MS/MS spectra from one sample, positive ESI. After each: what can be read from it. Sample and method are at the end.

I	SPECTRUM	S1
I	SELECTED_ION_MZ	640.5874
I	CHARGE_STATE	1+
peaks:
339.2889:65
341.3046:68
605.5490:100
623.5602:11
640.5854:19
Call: [M+NH4]+ of DG 18:0_18:1, C39H74O5 (rule-based lipid annotation). RT = 505 s.
Peak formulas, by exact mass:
339.2889 C21H39O3+
341.3046 C21H41O3+
605.5490 C39H73O4+
623.5602 C39H75O5+
640.5854 precursor

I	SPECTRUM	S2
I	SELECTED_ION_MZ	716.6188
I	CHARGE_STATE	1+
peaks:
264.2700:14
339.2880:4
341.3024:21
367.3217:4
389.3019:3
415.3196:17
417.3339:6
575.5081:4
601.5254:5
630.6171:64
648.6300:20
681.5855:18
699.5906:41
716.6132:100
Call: The ion is C45H82NO5+. Class: Glycerolipids. Estimated probability 0.97. RT = 506 s.
Peak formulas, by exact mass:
264.2700 C18H34N+
339.2880 C21H39O3+
367.3217 C23H43O3+
415.3196 C27H43O3+
417.3339 C27H45O3+
630.6171 C42H80NO2+
699.5906 C45H79O5+
716.6132 precursor

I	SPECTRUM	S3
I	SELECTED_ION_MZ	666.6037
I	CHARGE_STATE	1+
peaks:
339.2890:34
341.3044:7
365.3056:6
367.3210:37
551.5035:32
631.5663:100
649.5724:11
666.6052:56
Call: Head-group and chain ions give diacylglycerol: DG 18:1_20:1, C41H76O5, [M+NH4]+. RT = 510 s.
Peak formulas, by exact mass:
339.2890 C21H39O3+
341.3044 C21H41O3+
365.3056 C23H41O3+
367.3210 C23H43O3+
551.5035 C35H67O4+
631.5663 C41H75O4+
649.5724 C41H77O5+
666.6052 precursor

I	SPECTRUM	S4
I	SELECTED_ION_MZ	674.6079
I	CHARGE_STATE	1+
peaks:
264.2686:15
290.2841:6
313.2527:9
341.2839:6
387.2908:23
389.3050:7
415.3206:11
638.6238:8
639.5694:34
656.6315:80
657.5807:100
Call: Likely formula C43H76O4 ([M+NH4]+, ion C43H80NO4+). Class: Glycerolipids. Estimated probability 0.98. RT = 511 s.
Peak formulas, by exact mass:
264.2686 C18H34N+
290.2841 C20H36N+
313.2527 C22H33O+
341.2839 C24H37O+
389.3050 C25H41O3+
639.5694 C43H75O3+
657.5807 C43H77O4+

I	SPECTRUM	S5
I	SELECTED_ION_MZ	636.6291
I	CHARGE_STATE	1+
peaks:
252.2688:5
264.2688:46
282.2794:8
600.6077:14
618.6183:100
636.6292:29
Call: Level 3: Cer 18:1;O2/23:0 | C41H81NO3 | [M+H]+. RT = 517 s.
Peak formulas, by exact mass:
252.2688 C17H34N+
264.2688 C18H34N+
282.2794 C18H36NO+
600.6077 C41H78NO+
618.6183 C41H80NO2+
636.6292 precursor

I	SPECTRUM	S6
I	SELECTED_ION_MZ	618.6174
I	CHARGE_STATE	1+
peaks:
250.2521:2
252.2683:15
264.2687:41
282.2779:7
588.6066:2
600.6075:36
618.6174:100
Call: The ion is C41H80NO2+. Estimated probability 1.00. RT = 519 s.
Peak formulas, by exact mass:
250.2521 C17H32N+
252.2683 C17H34N+
264.2687 C18H34N+
282.2779 C18H36NO+
588.6066 C40H78NO+
600.6075 C41H78NO+
618.6174 precursor

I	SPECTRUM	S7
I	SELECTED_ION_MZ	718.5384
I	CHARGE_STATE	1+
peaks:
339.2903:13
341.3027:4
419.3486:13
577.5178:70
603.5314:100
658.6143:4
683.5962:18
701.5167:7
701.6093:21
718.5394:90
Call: [M+H]+ of PE 34:1, C39H76NO8P (rule-based lipid annotation). RT = 520 s.
Peak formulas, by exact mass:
339.2903 C21H39O3+
341.3027 C21H41O3+
577.5178 C37H69O4+
718.5394 precursor

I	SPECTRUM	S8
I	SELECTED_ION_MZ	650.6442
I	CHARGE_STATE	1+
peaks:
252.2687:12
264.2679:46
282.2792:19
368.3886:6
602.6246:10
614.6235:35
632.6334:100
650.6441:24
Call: ceramide; Cer 18:1;O2/24:0; C42H83NO3; [M+H]+. RT = 530 s.
Peak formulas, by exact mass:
252.2687 C17H34N+
264.2679 C18H34N+
282.2792 C18H36NO+
368.3886 C24H50NO+
602.6246 C41H80NO+
614.6235 C42H80NO+
632.6334 C42H82NO2+
650.6441 precursor

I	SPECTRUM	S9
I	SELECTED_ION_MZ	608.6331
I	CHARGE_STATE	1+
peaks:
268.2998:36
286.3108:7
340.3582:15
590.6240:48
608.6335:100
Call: The ion is C40H82NO2+. Estimated probability 1.00. RT = 532 s.
Peak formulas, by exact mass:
268.2998 C18H38N+
286.3108 C18H40NO+
340.3582 C22H46NO+
590.6240 C40H80NO+
608.6335 precursor

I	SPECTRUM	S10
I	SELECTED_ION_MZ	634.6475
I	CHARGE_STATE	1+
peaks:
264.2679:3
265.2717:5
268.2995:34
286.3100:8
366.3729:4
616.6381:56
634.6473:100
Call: The ion is C42H84NO2+. Estimated probability 1.00. RT = 533 s.
Peak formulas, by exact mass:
264.2679 C18H34N+
268.2995 C18H38N+
286.3100 C18H40NO+
366.3729 C24H48NO+
616.6381 C42H82NO+
634.6473 precursor

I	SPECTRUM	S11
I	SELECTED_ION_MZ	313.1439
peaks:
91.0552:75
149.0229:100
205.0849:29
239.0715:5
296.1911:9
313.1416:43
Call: No annotation. RT = 534 s

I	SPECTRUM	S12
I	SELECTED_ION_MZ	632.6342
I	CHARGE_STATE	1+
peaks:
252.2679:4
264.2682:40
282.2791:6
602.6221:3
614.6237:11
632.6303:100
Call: The ion is C42H82NO2+. Class: Sphingolipids. Estimated probability 1.00. RT = 535 s.
Peak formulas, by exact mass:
252.2679 C17H34N+
264.2682 C18H34N+
282.2791 C18H36NO+
602.6221 C41H80NO+
614.6237 C42H80NO+

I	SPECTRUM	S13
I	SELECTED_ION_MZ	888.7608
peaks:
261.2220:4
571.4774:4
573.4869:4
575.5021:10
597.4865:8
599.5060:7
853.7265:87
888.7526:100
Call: No confident match or formula. RT = 541 s

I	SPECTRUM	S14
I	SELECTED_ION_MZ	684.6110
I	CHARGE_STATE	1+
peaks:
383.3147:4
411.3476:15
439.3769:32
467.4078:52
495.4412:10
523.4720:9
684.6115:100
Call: triacylglycerol; TG 38:0; C41H78O6; [M+NH4]+. RT = 545 s.
Peak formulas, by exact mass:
383.3147 C23H43O4+
411.3476 C25H47O4+
439.3769 C27H51O4+
467.4078 C29H55O4+
495.4412 C31H59O4+
523.4720 C33H63O4+
684.6115 precursor

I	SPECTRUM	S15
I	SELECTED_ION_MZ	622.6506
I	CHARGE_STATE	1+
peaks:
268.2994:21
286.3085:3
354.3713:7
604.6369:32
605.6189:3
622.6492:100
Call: Likely formula C41H83NO2 ([M+H]+, ion C41H84NO2+). Estimated probability 0.98. RT = 547 s.
Ranked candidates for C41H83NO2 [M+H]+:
CCCCCCCCCCCCCCCCCCCCCCC(=O)NC(C)C(O)CCCCCCCCCCCCCCC (in silico) (19%)
something else (81%)
Peak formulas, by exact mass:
268.2994 C18H38N+
286.3085 C18H40NO+
354.3713 C23H48NO+
604.6369 C41H82NO+
605.6189 C41H81O2+
622.6492 precursor

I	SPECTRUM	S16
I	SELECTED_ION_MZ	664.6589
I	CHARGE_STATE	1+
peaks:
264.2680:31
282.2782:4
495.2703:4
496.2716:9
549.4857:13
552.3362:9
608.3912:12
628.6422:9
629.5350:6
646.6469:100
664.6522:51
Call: ceramide; Cer 18:1;O2/25:0; C43H85NO3; [M+H]+. RT = 547 s.
Peak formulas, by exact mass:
264.2680 C18H34N+
282.2782 C18H36NO+
628.6422 C43H82NO+
646.6469 C43H84NO2+
664.6522 precursor

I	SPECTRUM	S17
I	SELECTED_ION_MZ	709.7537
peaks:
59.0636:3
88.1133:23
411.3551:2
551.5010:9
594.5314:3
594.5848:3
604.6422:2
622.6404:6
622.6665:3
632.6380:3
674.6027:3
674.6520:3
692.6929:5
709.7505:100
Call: Unassigned. RT = 548 s

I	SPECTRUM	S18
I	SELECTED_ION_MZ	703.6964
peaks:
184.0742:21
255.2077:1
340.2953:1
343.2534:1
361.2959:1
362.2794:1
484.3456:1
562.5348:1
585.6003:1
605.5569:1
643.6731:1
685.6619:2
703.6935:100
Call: Unknown. RT = 555 s

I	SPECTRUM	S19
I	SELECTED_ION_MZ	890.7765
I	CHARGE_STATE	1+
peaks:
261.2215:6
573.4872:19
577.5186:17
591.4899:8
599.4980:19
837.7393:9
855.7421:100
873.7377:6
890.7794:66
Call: Likely formula C55H100O7 ([M+NH4]+, ion C55H104NO7+). Class: Glycerolipids. Estimated probability 0.99. RT = 556 s.
Peak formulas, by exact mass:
261.2215 C18H29O+
573.4872 C37H65O4+
577.5186 C37H69O4+
855.7421 C55H99O6+
890.7794 precursor

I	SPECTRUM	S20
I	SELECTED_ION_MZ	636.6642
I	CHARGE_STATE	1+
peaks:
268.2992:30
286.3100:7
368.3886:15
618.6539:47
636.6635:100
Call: The ion is C42H86NO2+. Estimated probability 1.00. RT = 559 s.
Peak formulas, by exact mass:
268.2992 C18H38N+
286.3100 C18H40NO+
368.3886 C24H50NO+
618.6539 C42H84NO+
636.6635 precursor

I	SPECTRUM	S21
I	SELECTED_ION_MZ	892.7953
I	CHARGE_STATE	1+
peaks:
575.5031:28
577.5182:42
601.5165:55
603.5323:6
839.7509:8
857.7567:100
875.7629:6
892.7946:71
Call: Likely formula C55H102O7 ([M+NH4]+, ion C55H106NO7+). Estimated probability 0.98. RT = 566 s.
Peak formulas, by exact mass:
575.5031 C37H67O4+
577.5182 C37H69O4+
603.5323 C39H71O4+
839.7509 C55H99O5+
857.7567 C55H101O6+
892.7946 precursor

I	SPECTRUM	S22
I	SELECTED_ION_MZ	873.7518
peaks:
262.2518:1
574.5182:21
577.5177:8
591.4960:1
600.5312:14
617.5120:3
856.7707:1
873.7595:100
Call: Unassigned. RT = 576 s

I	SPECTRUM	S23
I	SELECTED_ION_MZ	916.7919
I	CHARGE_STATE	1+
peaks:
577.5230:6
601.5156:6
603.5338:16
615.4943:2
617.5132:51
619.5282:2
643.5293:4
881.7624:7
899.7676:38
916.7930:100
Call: Likely formula C57H102O7 ([M+NH4]+, ion C57H106NO7+). Estimated probability 0.96. RT = 578 s.
Peak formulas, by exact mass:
601.5156 C39H69O4+
603.5338 C39H71O4+
615.4943 C39H67O5+
617.5132 C39H69O5+
619.5282 C39H71O5+
643.5293 C41H71O5+
881.7624 C57H101O6+
899.7676 C57H103O7+
916.7930 precursor

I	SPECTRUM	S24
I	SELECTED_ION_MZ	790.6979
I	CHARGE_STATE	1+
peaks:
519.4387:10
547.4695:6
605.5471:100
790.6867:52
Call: Likely formula C49H88O6 ([M+NH4]+, ion C49H92NO6+). Estimated probability 0.94. RT = 581 s.
Peak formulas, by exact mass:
519.4387 C33H59O4+
547.4695 C35H63O4+
605.5471 C39H73O4+
790.6867 precursor

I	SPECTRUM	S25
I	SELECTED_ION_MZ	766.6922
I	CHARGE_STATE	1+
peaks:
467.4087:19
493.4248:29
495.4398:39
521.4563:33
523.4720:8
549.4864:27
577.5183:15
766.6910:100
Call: triacylglycerol; TG 44:1; C47H88O6; [M+NH4]+. RT = 588 s.
Peak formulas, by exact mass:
467.4087 C29H55O4+
493.4248 C31H57O4+
495.4398 C31H59O4+
521.4563 C33H61O4+
523.4720 C33H63O4+
549.4864 C35H65O4+
577.5183 C37H69O4+
766.6910 precursor

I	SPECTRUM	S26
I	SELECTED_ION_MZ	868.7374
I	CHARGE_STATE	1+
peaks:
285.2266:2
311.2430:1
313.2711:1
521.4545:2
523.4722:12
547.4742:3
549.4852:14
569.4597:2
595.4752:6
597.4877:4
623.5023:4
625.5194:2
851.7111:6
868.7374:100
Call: The ion is C55H98NO6+. Estimated probability 0.99. RT = 596 s.
Peak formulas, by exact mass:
521.4545 C33H61O4+
523.4722 C33H63O4+
549.4852 C35H65O4+
595.4752 C39H63O4+
597.4877 C39H65O4+
623.5023 C41H67O4+
625.5194 C41H69O4+
851.7111 C55H95O6+
868.7374 precursor

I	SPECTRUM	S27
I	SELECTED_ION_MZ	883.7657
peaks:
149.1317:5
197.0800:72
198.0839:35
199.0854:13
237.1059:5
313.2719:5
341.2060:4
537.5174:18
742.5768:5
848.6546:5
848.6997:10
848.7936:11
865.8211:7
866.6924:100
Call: No annotation. RT = 596 s

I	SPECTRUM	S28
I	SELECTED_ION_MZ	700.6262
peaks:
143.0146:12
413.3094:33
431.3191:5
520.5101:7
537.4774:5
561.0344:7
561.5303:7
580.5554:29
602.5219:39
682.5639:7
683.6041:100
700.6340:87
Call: No confident match or formula. RT = 598 s

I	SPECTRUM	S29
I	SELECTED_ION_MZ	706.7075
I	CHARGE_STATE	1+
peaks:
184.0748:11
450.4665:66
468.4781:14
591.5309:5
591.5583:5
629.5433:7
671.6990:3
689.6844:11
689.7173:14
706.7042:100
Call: The ion is C46H92NO3+. Estimated probability 0.95. RT = 598 s.
Peak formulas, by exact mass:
450.4665 C30H60NO+
468.4781 C30H62NO2+
689.6844 C46H89O3+
706.7042 precursor

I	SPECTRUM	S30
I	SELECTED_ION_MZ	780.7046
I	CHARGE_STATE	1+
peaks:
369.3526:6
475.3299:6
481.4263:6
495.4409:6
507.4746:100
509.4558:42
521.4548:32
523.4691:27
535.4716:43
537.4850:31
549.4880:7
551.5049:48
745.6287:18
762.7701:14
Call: Lipid: TG 45:1 (C48H90O6, [M+NH4]+). RT = 599 s.
Peak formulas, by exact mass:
369.3526 C27H45+
481.4263 C30H57O4+
495.4409 C31H59O4+
507.4746 C33H63O3+
509.4558 C32H61O4+
521.4548 C33H61O4+
523.4691 C33H63O4+
535.4716 C34H63O4+
537.4850 C34H65O4+
549.4880 C35H65O4+
551.5049 C35H67O4+

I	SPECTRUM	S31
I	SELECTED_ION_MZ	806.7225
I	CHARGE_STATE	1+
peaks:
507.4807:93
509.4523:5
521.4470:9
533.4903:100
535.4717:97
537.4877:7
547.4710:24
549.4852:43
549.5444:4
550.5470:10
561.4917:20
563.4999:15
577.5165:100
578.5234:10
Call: Lipid: TG 47:2 (C50H92O6, [M+NH4]+). Only the total of carbons and double bonds is known. RT = 601 s.
Peak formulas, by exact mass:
533.4903 C35H65O3+
535.4717 C34H63O4+
537.4877 C34H65O4+
547.4710 C35H63O4+
549.4852 C35H65O4+
563.4999 C36H67O4+
577.5165 C37H69O4+

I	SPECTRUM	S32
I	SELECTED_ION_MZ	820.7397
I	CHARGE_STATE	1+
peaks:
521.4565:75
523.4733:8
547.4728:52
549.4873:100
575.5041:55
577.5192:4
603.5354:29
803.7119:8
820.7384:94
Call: triacylglycerol; TG 48:2; C51H94O6; [M+NH4]+. RT = 603 s.
Peak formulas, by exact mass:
521.4565 C33H61O4+
523.4733 C33H63O4+
547.4728 C35H63O4+
549.4873 C35H65O4+
575.5041 C37H67O4+
577.5192 C37H69O4+
603.5354 C39H71O4+
803.7119 C51H95O6+
820.7384 precursor

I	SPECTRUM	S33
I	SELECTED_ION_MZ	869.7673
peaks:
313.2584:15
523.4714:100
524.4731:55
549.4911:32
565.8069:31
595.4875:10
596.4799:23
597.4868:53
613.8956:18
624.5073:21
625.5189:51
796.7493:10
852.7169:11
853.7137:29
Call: Unknown. RT = 604 s

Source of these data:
Sample origin: Mus musculus
Sample: material: macrophages; treatment: palmitate + oleate; method: QTOF positive mode; genotype: wild type
Study: Metabolomics Workbench ST000684 - GNPS - Effect of fatty acids on macrophage (wild type versus knockout) lipid levels
Repository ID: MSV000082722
